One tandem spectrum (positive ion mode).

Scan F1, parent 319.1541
143.0852; 202 <C11H11+>
157.1009; 284 <C12H13+>
171.0801; 180 <C12H11O+>
171.1165; 278 <C13H15+>
173.0958; 201 <C12H13O+>
185.0958; 310 <C13H13O+>
189.0907; 181 <C12H13O2+>
199.0750; 284 <C13H11O2+>
199.1114; 352 <C14H15O+>
203.1064; 184 <C13H15O2+>
213.0908; 279 <C14H13O2+>
213.1270; 291 <C15H17O+>
217.0855; 232 <C13H13O3+>
217.1220; 208 <C14H17O2+>
227.1064; 273 <C15H15O2+ loss of C3H8O3>
231.1013; 315 <C14H15O3+ loss of C4H8O2>
231.1376; 200 <C15H19O2+ loss of C3H4O3>
241.0855; 216 <C15H13O3+ loss of C3H10O2>
241.1219; 318 <C16H17O2+ loss of C2H6O3>
245.1169; 300 <C15H17O3+ loss of C3H6O2>
259.0961; 404 <C15H15O4+ loss of C3H8O>
259.1325; 574 <C16H19O3+ loss of C2H4O2>
273.1117; 190 <C16H17O4+ loss of C2H6O>
273.1481; 365 <C17H21O3+ loss of CH2O2>
287.0909; 181
287.1274; 217 <C17H19O4+ loss of CH4O>
301.1431; 346 <C18H21O4+ loss of H2O>
319.1534; 1000 <precursor>
Annotation: Composition C18H23O5+; not identified further. (p = 1.00). RT = 6.9 min

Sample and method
Mass spectrometer: Orbitrap Fusion Lumos
Sample: material: algal extract mixed with marine dissolved organic matter; method: positive mode, MS2, Orbitrap Fusion Lumos
Title: DOM LCMS-Interlab Study 2021 Lab5, version 2
Accession: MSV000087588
